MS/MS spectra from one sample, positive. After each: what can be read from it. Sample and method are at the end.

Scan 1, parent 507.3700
(55.018 378) C3H3O+ / (67.055 421) C5H7+ / (69.070 872) C5H9+ / (79.054 311) C6H7+ / (81.070 1000) C6H9+ / (85.065 315) C5H9O+ / (91.054 237) C7H7+ / (93.070 540) C7H9+ / (95.086 848) C7H11+ / (99.080 509) C6H11O+ / (105.070 360) C8H9+ / (107.086 429) C8H11+ / (109.101 436) C8H13+ / (119.086 466) C9H11+ / (121.101 463) / (131.085 310) C10H11+ / (133.101 392) / (135.117 274) / (139.112 667) C9H15O+ / (145.101 420) C11H13+ / (147.117 354) C11H15+ / (149.096 286) C10H13O+ / (159.117 354) C12H15+ / (161.132 484) C12H17+ / (185.132 379) C14H17+ / (203.143 331) C14H19O+ / (221.153 370) C14H21O2+ / (507.366 253) C30H51O6+ precursor
Annotation: Composition C30H51O6+; not identified further. (p = 1.00). Retention time: 280 s.

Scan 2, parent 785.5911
(81.070 60) C6H9+ / (95.086 65) C7H11+ / (107.085 44) C8H11+ / (109.101 65) C8H13+ / (121.101 66) / (133.101 40) / (135.117 131) / (147.117 97) C11H15+ / (149.132 75) C11H17+ / (161.132 87) C12H17+ / (175.148 63) C13H19+ / (201.164 50) C15H21+ / (215.179 63) C16H23+ / (221.154 42) C14H21O2+ / (243.210 40) / (247.169 44) C16H23O2+ / (261.184 58) C17H25O2+ / (309.257 41) C23H33+ / (310.260 49) / (321.257 60) C24H33+ / (339.268 173) C24H35O+ / (355.263 52) C24H35O2+ / (356.267 58) / (357.279 1000) C24H37O2+ / (358.282 141) / (373.274 44) C24H37O3+ / (374.277 56) / (375.288 63) C24H39O3+
Annotation: Composition C48H81O8+; not identified further. Class: Steroids and steroid derivatives. (p = 1.00). Retention time: 281 s.
Candidates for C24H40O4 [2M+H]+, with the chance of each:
- Deoxycholic acid, CC(CCC(=O)O)C1CCC2C3CCC4CC(O)CCC4(C)C3CC(O)C12C (0.30)
- ChenoDeoxyCholic acid, CC(CCC(=O)O)C1CCC2C3C(O)CC4CC(O)CCC4(C)C3CCC12C (0.13)
- Hyodeoxycholic acid, CC(CCC(=O)O)C1CCC2C3CC(O)C4CC(O)CCC4(C)C3CCC12C (0.05)
- CC(CCC(=O)O)C1CCC2C3CCC4CC(O)CCC4(C)C3C(O)CC12C (0.04)
- 1beta,3alpha-Dihydroxy-5beta-cholan-24-oic Acid, CC(CCC(=O)O)C1CCC2C3CCC4CC(O)CC(O)C4(C)C3CCC12C (0.03)
- something else (0.45)

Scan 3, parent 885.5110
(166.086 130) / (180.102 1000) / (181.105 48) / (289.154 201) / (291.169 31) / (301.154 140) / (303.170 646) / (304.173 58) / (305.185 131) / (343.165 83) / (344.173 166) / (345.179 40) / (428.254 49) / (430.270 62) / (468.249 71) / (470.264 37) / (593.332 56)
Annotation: No confident match or formula. Retention time: 282 s.

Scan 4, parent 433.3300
(67.055 203) C5H7+ / (69.070 292) C5H9+ / (81.070 605) C6H9+ / (85.065 236) C5H9O+ / (93.070 285) C7H9+ / (95.086 547) C7H11+ / (99.080 268) / (105.070 197) C8H9+ / (107.085 398) C8H11+ / (109.101 674) C8H13+ / (119.085 260) C9H11+ / (121.101 303) / (125.096 361) C8H13O+ / (133.101 306) / (135.117 276) / (145.101 357) C11H13+ / (147.117 302) C11H15+ / (157.101 209) C12H13+ / (159.117 269) C12H15+ / (161.133 239) C12H17+ / (171.117 184) C13H15+ / (173.132 185) C13H17+ / (199.148 192) / (213.164 325) / (253.195 205) / (379.301 488) C27H39O+ loss of 3 H2O / (397.312 1000) C27H41O2+ loss of 2 H2O / (415.323 667) C27H43O3+ loss of H2O
Annotation: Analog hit: Deoxycholic acid | CC(CCC(=O)O)C1CCC2C3CCC4CC(O)CCC4(C)C3CC(O)C12C | [M+H-H2O]+ | delta +58.0419 | +C3H6O. Ion formula C27H45O4+. Treat the relationship as a lead only. Retention time: 283 s.

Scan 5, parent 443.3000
(67.055 342) C5H7+ / (69.070 337) C5H9+ / (81.070 750) C6H9+ / (83.086 283) C6H11+ / (93.070 422) C7H9+ / (95.086 715) C7H11+ / (98.984 713) / (105.070 265) C8H9+ / (107.085 454) C8H11+ / (109.101 514) C8H13+ / (119.085 320) C9H11+ / (121.065 284) C8H9O+ / (121.101 442) / (131.086 304) C10H11+ / (133.101 438) / (135.080 294) C9H11O+ / (135.117 279) / (145.101 326) C11H13+ / (147.117 284) C11H15+ / (149.096 538) C10H13O+ / (159.117 344) C12H15+ / (161.133 269) C12H17+ / (173.021 267) / (219.138 315) C14H19O2+ / (353.247 617) C24H33O2+ loss of H10O5 / (371.258 822) C24H35O3+ loss of H8O4 / (389.269 1000) C24H37O4+ loss of 3 H2O / (407.280 609) C24H39O5+ loss of 2 H2O
Annotation: Ion C24H43O7+; neutral C24H42O7, RDBE 4; structure open. Retention time: 286 s.

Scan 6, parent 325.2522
(67.055 25) / (81.070 44) C6H9+ / (93.070 34) C7H9+ / (95.086 70) C7H11+ / (105.070 74) C8H9+ / (107.086 84) C8H11+ / (109.101 60) C8H13+ / (119.085 63) C9H11+ / (121.101 49) / (133.101 52) / (145.101 282) C11H13+ / (147.117 706) C11H15+ / (148.120 32) / (149.132 32) C11H17+ / (159.117 83) C12H15+ / (161.132 90) C12H17+ / (165.127 72) C11H17O+ / (173.132 35) C13H17+ / (187.148 26) / (197.132 71) C15H17+ / (199.148 104) C15H19+ / (201.164 38) C15H21+ / (211.148 64) C16H19+ / (213.164 90) C16H21+ / (215.179 93) C16H23+ / (255.210 54) C19H27+ loss of C4H6O / (307.241 238) C23H31+ loss of H2O / (325.252 1000) C23H33O+ precursor
Annotation: Composition C23H33O+; not identified further. (p = 0.99). Retention time: 289 s.

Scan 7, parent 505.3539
(67.055 488) C5H7+ / (69.070 574) C5H9+ / (79.054 351) C6H7+ / (81.070 972) C6H9+ / (83.086 288) C6H11+ / (85.065 402) C5H9O+ / (91.054 277) C7H7+ / (93.070 625) C7H9+ / (95.086 1000) C7H11+ / (97.065 301) C6H9O+ / (99.080 403) C6H11O+ / (105.070 432) C8H9+ / (107.086 524) C8H11+ / (109.101 757) C8H13+ / (119.086 557) C9H11+ / (121.101 514) / (125.096 303) C8H13O+ / (131.085 349) C10H11+ / (133.101 445) / (135.117 324) / (145.101 483) C11H13+ / (147.117 338) C11H15+ / (149.096 401) C10H13O+ / (159.117 442) C12H15+ / (161.132 362) C12H17+ / (469.333 279) C30H45O4+ loss of 2 H2O / (487.345 366) C30H47O5+ loss of H2O / (505.359 493)
Annotation: Composition C30H49O6+; not identified further. (p = 1.00). Retention time: 290 s.

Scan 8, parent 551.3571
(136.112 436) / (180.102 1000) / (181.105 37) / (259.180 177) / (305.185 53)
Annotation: No annotation. Retention time: 292 s.

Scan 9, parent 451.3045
(55.055 196) C4H7+ / (67.055 297) C5H7+ / (69.070 369) C5H9+ / (79.054 291) C6H7+ / (81.070 1000) C6H9+ / (83.086 232) C6H11+ / (85.065 228) C5H9O+ / (93.070 509) C7H9+ / (95.086 650) C7H11+ / (97.101 186) C7H13+ / (99.080 659) C6H11O+ / (105.070 297) C8H9+ / (107.086 393) C8H11+ / (109.101 387) C8H13+ / (119.086 348) C9H11+ / (121.101 384) / (131.086 239) C10H11+ / (133.101 399) / (135.117 512) / (145.101 292) C11H13+ / (147.117 289) C11H15+ / (149.096 191) C10H13O+ / (149.133 234) C11H17+ / (159.117 262) C12H15+ / (161.133 244) C12H17+ / (311.257 914) C19H35O3+ / (397.311 215) / (415.321 183)
Annotation: Composition C26H43O6+; not identified further. (p = 0.95). Retention time: 293 s.

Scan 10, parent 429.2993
(67.055 329) C5H7+ / (69.070 253) / (81.070 842) C6H9+ / (83.086 375) C6H11+ / (93.070 470) C7H9+ / (95.086 1000) C7H11+ / (99.044 265) C5H7O2+ / (105.070 261) C8H9+ / (107.086 521) C8H11+ / (109.101 720) C8H13+ / (119.086 359) C9H11+ / (121.101 585) / (123.117 434) C9H15+ / (133.101 435) / (135.117 559) / (137.060 563) C8H9O2+ / (147.117 435) C11H15+ / (149.132 366) C11H17+ / (151.075 334) C9H11O2+ / (159.117 238) C12H15+ / (161.133 509) C12H17+ / (163.148 249) C12H19+ / (175.148 341) C13H19+ / (189.164 394) C14H21+ / (201.164 267) C15H21+ / (203.179 242) C15H23+ / (215.179 325) / (429.304 612) C27H41O4+ precursor
Annotation: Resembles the [M+H-2H2O]+ spectrum of Obeticholic acid (CCC1C(O)C2C3CCC(C(C)CCC(=O)O)C3(C)CCC2C2(C)CCC(O)CC12, m/z 385.3101); the precursor differs by +CO2. That gives C27H41O4+. Suggests a carboxyl group added. The link is tentative. Retention time: 294 s.

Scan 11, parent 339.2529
(67.055 61) C5H7+ / (69.070 82) C5H9+ / (71.049 103) C4H7O+ / (71.086 64) C5H11+ / (81.070 126) C6H9+ / (83.086 66) C6H11+ / (93.070 91) C7H9+ / (95.085 136) C7H11+ / (99.080 64) C6H11O+ / (107.085 83) C8H11+ / (109.101 121) C8H13+ / (119.085 63) C9H11+ / (121.101 84) / (123.080 58) C8H11O+ / (123.117 57) C9H15+ / (125.096 89) C8H13O+ / (133.101 102) / (135.117 77) / (147.117 68) C11H15+ / (151.112 379) C10H15O+ / (251.200 149) C16H27O2+ loss of C4H8O2 / (259.169 452) C17H23O2+ loss of C3H12O2 / (265.252 85) C18H33O+ loss of C2H2O3 / (275.236 155) C19H31O+ loss of CH2O2 + H2O / (293.247 72) C19H33O2+ loss of CH2O2 / (303.231 425) C20H31O2+ loss of 2 H2O / (321.241 1000) C20H33O3+ loss of H2O / (322.245 82)
Annotation: Likely formula C20H34O4 ([M+H]+, ion C20H35O4+). (p = 0.86). Retention time: 295 s.

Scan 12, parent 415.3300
(81.070 281) C6H9+ / (83.086 98) C6H11+ / (93.070 172) C7H9+ / (95.086 337) C7H11+ / (97.101 92) C7H13+ / (105.070 108) C8H9+ / (107.085 241) C8H11+ / (109.101 288) C8H13+ / (119.086 1000) C9H11+ / (121.101 232) / (125.096 132) C8H13O+ / (133.101 158) / (135.117 252) / (145.101 119) C11H13+ / (147.117 204) C11H15+ / (149.096 103) C10H13O+ / (149.132 197) C11H17+ / (159.117 130) C12H15+ / (161.133 197) C12H17+ / (163.148 109) C12H19+ / (173.132 94) C13H17+ / (175.148 132) C13H19+ / (201.164 127) C15H21+ / (215.179 169) C16H23+ / (243.211 91) C18H27+ / (357.279 529) C24H37O2+ loss of C2H6N2 / (397.312 146) / (415.324 232)
Annotation: Level 4: C26H42N2O2 | [M+H]+. Retention time: 296 s.

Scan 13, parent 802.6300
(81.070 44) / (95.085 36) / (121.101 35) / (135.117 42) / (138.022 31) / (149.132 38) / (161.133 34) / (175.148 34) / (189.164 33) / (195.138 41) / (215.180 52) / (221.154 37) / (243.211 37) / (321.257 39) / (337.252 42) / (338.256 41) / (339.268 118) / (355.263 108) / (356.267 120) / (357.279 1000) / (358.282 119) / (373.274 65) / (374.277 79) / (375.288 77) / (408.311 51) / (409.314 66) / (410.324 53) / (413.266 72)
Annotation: No confident match or formula. Retention time: 298 s.

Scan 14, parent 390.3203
(57.070 44) C4H9+ / (58.066 125) C3H8N+ / (69.070 41) C5H9+ / (74.060 49) C3H8NO+ / (81.070 50) C6H9+ / (83.086 36) / (86.060 590) C4H8NO+ / (88.076 176) C4H10NO+ / (90.055 115) C3H8NO2+ / (95.086 64) C7H11+ / (102.055 142) C4H8NO2+ / (104.071 81) C4H10NO2+ / (109.101 42) C8H13+ / (116.071 38) / (132.066 1000) C5H10NO3+ / (145.101 69) C11H13+ / (147.117 62) C11H15+ / (296.295 38) / (308.294 40) C20H38NO+ loss of CH6O4 / (309.257 115) / (324.289 42) C20H38NO2+ loss of CH6O3 / (325.253 55) / (326.305 125) C20H40NO2+ loss of CH2O2 + H2O / (344.316 92) C20H42NO3+ loss of CH2O2 / (354.300 66) C21H40NO3+ loss of 2 H2O / (355.264 94) / (372.310 170) C21H42NO4+ loss of H2O / (390.322 542) C21H44NO5+ precursor
Annotation: Likely formula C21H43NO5 ([M+H]+, ion C21H44NO5+). (p = 0.96). Retention time: 299 s.
Candidates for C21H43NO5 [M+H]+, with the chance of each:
- CCCCCCCCCCCCCCC(O)C(O)C(CO)NC(C)C(=O)O (in silico) (0.18)
- something else (0.82)

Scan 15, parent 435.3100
(55.018 215) C3H3O+ / (67.055 326) C5H7+ / (69.070 966) C5H9+ / (71.086 237) C5H11+ / (79.054 426) C6H7+ / (81.070 517) C6H9+ / (93.070 714) C7H9+ / (95.086 573) C7H11+ / (99.080 215) C6H11O+ / (105.070 205) C8H9+ / (107.086 500) C8H11+ / (109.101 313) C8H13+ / (119.085 262) C9H11+ / (121.065 253) C8H9O+ / (121.101 349) / (131.085 283) C10H11+ / (133.101 386) / (135.081 223) C9H11O+ / (135.117 1000) / (139.112 424) C9H15O+ / (145.101 269) C11H13+ / (147.117 247) C11H15+ / (149.132 299) C11H17+ / (159.117 376) C12H15+ / (177.127 528) C12H17O+ / (261.185 289) C17H25O2+ / (285.185 228) / (435.315 213) C26H43O5+ precursor
Annotation: Composition C26H43O5+; not identified further. (p = 0.92). Retention time: 299 s.

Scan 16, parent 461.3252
(55.055 273) C4H7+ / (67.055 343) C5H7+ / (69.070 556) C5H9+ / (79.054 236) C6H7+ / (81.070 1000) C6H9+ / (83.086 249) / (85.065 308) / (93.070 456) C7H9+ / (95.086 742) C7H11+ / (99.080 522) / (105.070 333) C8H9+ / (107.086 476) C8H11+ / (109.101 479) C8H13+ / (119.086 459) C9H11+ / (121.101 394) / (131.085 291) C10H11+ / (133.101 524) / (135.117 341) / (145.101 342) C11H13+ / (147.117 334) C11H15+ / (149.096 541) C10H13O+ / (159.117 294) C12H15+ / (161.133 315) C12H17+ / (165.091 420) / (407.294 231) / (419.217 245) / (425.304 234) / (443.314 360)
Annotation: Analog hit: alisol A 24-acetate | CC(=O)OC(C(O)CC(C)C1=C2CC(O)C3C4(C)CCC(=O)C(C)(C)C4CCC3(C)C2(C)CC1)C(C)(C)O | [M+H-H2O]+ | delta -54.0470 | -C4H6. Ion formula C28H45O5+. Treat the relationship as a lead only. Retention time: 300 s.

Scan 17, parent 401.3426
(67.055 318) / (69.070 289) C5H9+ / (81.070 790) C6H9+ / (83.086 341) / (93.070 417) C7H9+ / (95.086 848) C7H11+ / (105.070 297) C8H9+ / (107.086 565) C8H11+ / (109.101 1000) C8H13+ / (119.085 384) C9H11+ / (121.101 553) / (123.117 340) C9H15+ / (127.112 320) C8H15O+ / (133.101 468) / (135.117 537) / (145.101 339) C11H13+ / (147.117 560) C11H15+ / (149.096 422) / (149.132 412) C11H17+ / (159.117 345) C12H15+ / (161.133 463) C12H17+ / (163.148 281) C12H19+ / (175.148 296) C13H19+ / (215.180 281) C16H23+ / (255.210 286) C19H27+ / (365.321 388) C27H41+ loss of 2 H2O / (383.332 938) C27H43O+ loss of H2O / (401.346 651)
Annotation: Formula C27H44O2, ion [M+H]+. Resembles 24-oxocholesterol (LMST01010133) (CC(C)C(=O)CCC(C)C1CCC2C3CC=C4CC(O)CCC4(C)C3CCC12C) but not peak for peak; possibly an isomer. Class: Lipids and lipid-like molecules / Steroids and steroid derivatives. Retention time: 301 s.

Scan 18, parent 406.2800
(55.055 80) C4H7+ / (57.070 374) C4H9+ / (67.055 111) C5H7+ / (69.070 63) C5H9+ / (81.070 118) C6H9+ / (83.086 119) C6H11+ / (93.070 68) C7H9+ / (95.086 100) C7H11+ / (97.101 305) C7H13+ / (107.085 146) C8H11+ / (108.044 161) / (109.101 149) C8H13+ / (121.101 54) / (125.096 511) C8H13O+ / (126.055 372) / (127.112 296) C8H15O+ / (133.101 55) / (135.080 67) C9H11O+ / (147.117 78) C11H15+ / (149.096 104) C10H13O+ / (171.102 92) C9H15O3+ / (189.112 443) C9H17O4+ / (201.148 587) C11H21O3+ / (227.128 669) / (245.138 316) C12H21O5+ / (325.252 96) / (371.243 1000) C20H35O6+ loss of H2O + NH3 / (372.246 93)
Annotation: Composition C20H40NO7+; not identified further. (p = 1.00). Retention time: 302 s.

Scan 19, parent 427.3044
(57.070 108) C4H9+ / (67.055 107) C5H7+ / (69.070 100) C5H9+ / (71.086 84) C5H11+ / (81.070 191) C6H9+ / (83.086 92) C6H11+ / (93.070 225) C7H9+ / (95.086 234) C7H11+ / (99.044 96) C5H7O2+ / (99.081 81) C6H11O+ / (107.086 139) C8H11+ / (109.101 183) C8H13+ / (119.085 91) C9H11+ / (121.101 125) / (126.055 106) / (133.101 140) / (135.080 85) C9H11O+ / (135.117 96) / (145.101 90) C11H13+ / (147.117 81) C11H15+ / (149.096 1000) C10H13O+ / (151.112 90) C10H15O+ / (159.117 80) C12H15+ / (261.185 134) / (355.263 96) C24H35O2+ loss of H8O4 / (373.274 106) C24H37O3+ loss of 3 H2O / (391.286 80) C24H39O4+ loss of 2 H2O / (409.297 98) C24H41O5+ loss of H2O
Annotation: Best ion formula, uncertain: C24H43O6+. This ion alone may not settle the call. (p = 0.85). Retention time: 303 s.

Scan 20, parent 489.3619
(55.055 291) C4H7+ / (67.055 491) C5H7+ / (69.070 540) C5H9+ / (79.054 339) C6H7+ / (81.070 938) C6H9+ / (83.086 342) C6H11+ / (85.028 371) C4H5O2+ / (85.065 307) C5H9O+ / (91.054 284) C7H7+ / (93.070 841) C7H9+ / (95.086 1000) C7H11+ / (99.080 364) C6H11O+ / (105.070 341) C8H9+ / (107.086 623) C8H11+ / (109.101 594) C8H13+ / (119.086 487) C9H11+ / (121.101 563) / (125.096 403) C8H13O+ / (131.085 322) C10H11+ / (133.101 488) / (135.117 375) / (145.101 351) C11H13+ / (147.117 378) C11H15+ / (149.096 493) C10H13O+ / (159.117 345) C12H15+ / (165.091 300) C10H13O2+ / (471.349 448) C30H47O4+ loss of H2O / (489.359 447) C30H49O5+ precursor
Annotation: Composition C30H49O5+; not identified further. (p = 0.99). Retention time: 305 s.

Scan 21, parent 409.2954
(67.055 285) C5H7+ / (69.070 251) C5H9+ / (81.070 1000) C6H9+ / (85.065 257) C5H9O+ / (85.101 294) C6H13+ / (93.070 403) C7H9+ / (95.086 499) C7H11+ / (105.070 206) C8H9+ / (107.086 364) C8H11+ / (109.065 573) C7H9O+ / (109.101 518) C8H13+ / (113.096 234) C7H13O+ / (119.086 211) C9H11+ / (121.101 256) / (127.075 308) C7H11O2+ / (133.101 421) / (137.060 912) C8H9O2+ / (145.101 228) C11H13+ / (147.117 251) C11H15+ / (149.096 199) C10H13O+ / (149.132 207) C11H17+ / (151.112 260) C10H15O+ / (159.117 203) C12H15+ / (243.174 242) / (261.185 416) C17H25O2+ / (355.263 349) C24H35O2+ loss of 3 H2O / (373.275 313) C24H37O3+ loss of 2 H2O / (409.296 443) C24H41O5+ precursor
Annotation: Likely formula C24H40O5 ([M+H]+, ion C24H41O5+). (p = 0.76). Retention time: 306 s.

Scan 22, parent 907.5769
(57.070 36) / (62.060 270) C2H8NO+ / (71.086 34) / (155.010 56) C3H8O5P+ / (184.073 30) / (282.279 72) C18H36NO+ / (313.273 1000) C19H37O3+ / (314.276 78) / (393.240 60) / (436.282 210) / (454.293 246)
Annotation: Composition C42H89N2O14P2+; not identified further. Class: Glycerophospholipids. (p = 0.99). Retention time: 307 s.

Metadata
Organism: Homo sapiens
Instrument: Q Exactive
Sample metadata: extract: ethanol-water (9:1); clinical group: healthy; material: feces; method: C18 positive ESI, Q Exactive
Study: Amerindians UrbanizationGradient
